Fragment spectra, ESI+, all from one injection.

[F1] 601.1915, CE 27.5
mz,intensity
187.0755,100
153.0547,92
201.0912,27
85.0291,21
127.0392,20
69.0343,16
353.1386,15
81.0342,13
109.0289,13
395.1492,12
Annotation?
Ion formula probably C30H33O13+. Likely class: Isoflavonoids.
Fragment ions: 69.0343 = C4H5O+; 81.0342 = C5H5O+; 85.0291 = C4H5O2+; 109.0289 = C6H5O2+; 127.0392 = C6H7O3+; 153.0547 = C8H9O3+; 187.0755 = C12H11O2+; 201.0912 = C13H13O2+; 353.1386 = C21H21O5+; 395.1492 = C23H23O6+

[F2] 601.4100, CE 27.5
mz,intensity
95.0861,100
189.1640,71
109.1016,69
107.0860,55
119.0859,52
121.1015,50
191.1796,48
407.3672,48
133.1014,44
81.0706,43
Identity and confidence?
Composition C36H57O7+; not identified further.
Fragment ions: 81.0706 = C6H9+; 95.0861 = C7H11+; 107.0860 = C8H11+; 109.1016 = C8H13+; 119.0859 = C9H11+; 121.1015 = C9H13+; 133.1014 = C10H13+; 189.1640 = C14H21+; 191.1796 = C14H23+; 407.3672 = C30H47+

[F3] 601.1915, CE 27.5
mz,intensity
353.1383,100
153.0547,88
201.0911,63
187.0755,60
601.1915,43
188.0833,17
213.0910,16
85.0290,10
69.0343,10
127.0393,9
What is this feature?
Ion formula probably C30H33O13+.
Fragment ions: 69.0343 = C4H5O+; 85.0290 = C4H5O2+; 127.0393 = C6H7O3+; 153.0547 = C8H9O3+; 187.0755 = C12H11O2+; 188.0833 = C12H12O2+•; 201.0911 = C13H13O2+; 213.0910 = C14H13O2+; 353.1383 = C21H21O5+; 601.1915 = precursor

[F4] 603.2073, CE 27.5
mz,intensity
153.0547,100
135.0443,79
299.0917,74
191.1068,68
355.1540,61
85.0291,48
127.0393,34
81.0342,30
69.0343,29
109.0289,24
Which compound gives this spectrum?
C30H35O13+; most likely C30H34O13 as [M+H]+. No structure assigned.
Fragment ions: 69.0343 = C4H5O+; 81.0342 = C5H5O+; 85.0291 = C4H5O2+; 109.0289 = C6H5O2+; 127.0393 = C6H7O3+; 135.0443 = C8H7O2+; 153.0547 = C8H9O3+; 191.1068 = C12H15O2+; 299.0917 = C17H15O5+; 355.1540 = C21H23O5+

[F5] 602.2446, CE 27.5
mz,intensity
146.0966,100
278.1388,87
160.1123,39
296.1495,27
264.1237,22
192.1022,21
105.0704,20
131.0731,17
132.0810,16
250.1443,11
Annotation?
The ion is best explained as C27H40NO14+.
Fragment ions: 105.0704 = C8H9+; 160.1123 = C11H14N+; 192.1022 = C11H14NO2+; 250.1443 = C14H20NO3+; 264.1237 = C14H18NO4+; 278.1388 = C15H20NO4+; 296.1495 = C15H22NO5+

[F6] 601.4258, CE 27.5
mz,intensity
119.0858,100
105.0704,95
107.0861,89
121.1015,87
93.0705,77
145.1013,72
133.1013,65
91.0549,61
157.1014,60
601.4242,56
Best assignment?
Composition C40H57O4+; not identified further.
Fragment ions: 91.0549 = C7H7+; 93.0705 = C7H9+; 105.0704 = C8H9+; 107.0861 = C8H11+; 119.0858 = C9H11+; 121.1015 = C9H13+; 133.1013 = C10H13+; 145.1013 = C11H13+; 157.1014 = C12H13+; 601.4242 = precursor

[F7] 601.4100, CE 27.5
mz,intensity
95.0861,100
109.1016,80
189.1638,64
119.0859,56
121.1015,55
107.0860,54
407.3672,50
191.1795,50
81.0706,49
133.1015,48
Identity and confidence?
Composition C36H57O7+; not identified further.
Fragment ions: 81.0706 = C6H9+; 95.0861 = C7H11+; 107.0860 = C8H11+; 109.1016 = C8H13+; 119.0859 = C9H11+; 121.1015 = C9H13+; 133.1015 = C10H13+; 189.1638 = C14H21+; 191.1795 = C14H23+; 407.3672 = C30H47+

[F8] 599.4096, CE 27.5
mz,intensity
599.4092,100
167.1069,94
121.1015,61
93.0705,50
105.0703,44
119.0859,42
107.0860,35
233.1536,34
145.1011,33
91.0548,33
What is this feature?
Composition C40H55O4+; not identified further.
Fragment ions: 91.0548 = C7H7+; 93.0705 = C7H9+; 105.0703 = C8H9+; 107.0860 = C8H11+; 119.0859 = C9H11+; 121.1015 = C9H13+; 145.1011 = C11H13+; 167.1069 = C10H15O2+; 233.1536 = C15H21O2+; 599.4092 = precursor

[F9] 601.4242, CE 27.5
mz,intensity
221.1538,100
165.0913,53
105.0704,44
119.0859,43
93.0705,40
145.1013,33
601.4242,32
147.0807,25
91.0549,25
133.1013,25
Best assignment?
Composition C40H57O4+; not identified further.
Fragment ions: 91.0549 = C7H7+; 93.0705 = C7H9+; 105.0704 = C8H9+; 119.0859 = C9H11+; 133.1013 = C10H13+; 145.1013 = C11H13+; 147.0807 = C10H11O+; 165.0913 = C10H13O2+; 221.1538 = C14H21O2+; 601.4242 = precursor

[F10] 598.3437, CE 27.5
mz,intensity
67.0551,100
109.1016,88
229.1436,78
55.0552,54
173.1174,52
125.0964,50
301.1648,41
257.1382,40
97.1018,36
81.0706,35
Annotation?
C27H52NO13+; most likely C27H48O13 as [M+NH4]+. No structure assigned.
Fragment ions: 55.0552 = C4H7+; 67.0551 = C5H7+; 81.0706 = C6H9+; 97.1018 = C7H13+; 109.1016 = C8H13+; 125.0964 = C8H13O+; 173.1174 = C9H17O3+; 229.1436 = C12H21O4+; 257.1382 = C13H21O5+; 301.1648 = C15H25O6+

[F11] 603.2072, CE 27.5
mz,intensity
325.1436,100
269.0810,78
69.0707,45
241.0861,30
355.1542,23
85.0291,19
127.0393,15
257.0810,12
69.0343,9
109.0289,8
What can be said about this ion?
C30H35O13+; most likely C30H34O13 as [M+H]+. No structure assigned.
Fragment ions: 69.0343 = C4H5O+; 69.0707 = C5H9+; 85.0291 = C4H5O2+; 109.0289 = C6H5O2+; 127.0393 = C6H7O3+; 241.0861 = C15H13O3+; 257.0810 = C15H13O4+; 269.0810 = C16H13O4+; 325.1436 = C20H21O4+; 355.1542 = C21H23O5+

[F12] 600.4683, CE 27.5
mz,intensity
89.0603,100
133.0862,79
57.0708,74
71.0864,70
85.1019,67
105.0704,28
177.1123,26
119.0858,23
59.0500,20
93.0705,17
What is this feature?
[M+NH4]+ of C30H62O10: Polidocanol, CCCCCCCCCCCCOCCOCCOCCOCCOCCOCCOCCOCCOCCO, or an isomer much like it. Likely class: Organooxygen compounds.
Chance of each structure for C30H62O10 [M+NH4]+: Polidocanol, CCCCCCCCCCCCOCCOCCOCCOCCOCCOCCOCCOCCOCCO, p=0.46; CCCCCCCCCCOCC(C)OCC(C)OCCOCCOCCOCCOCCOCCOCCO, p=0.34; something else, p=0.20
Fragment ions: 57.0708 = C4H9+; 59.0500 = C3H7O+; 71.0864 = C5H11+; 85.1019 = C6H13+; 89.0603 = C4H9O2+; 93.0705 = C7H9+; 105.0704 = C8H9+; 119.0858 = C9H11+; 133.0862 = C6H13O3+; 177.1123 = C8H17O4+

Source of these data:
Study organism: Pterocarpus macrocarpus
MS platform: Q Exactive
Study: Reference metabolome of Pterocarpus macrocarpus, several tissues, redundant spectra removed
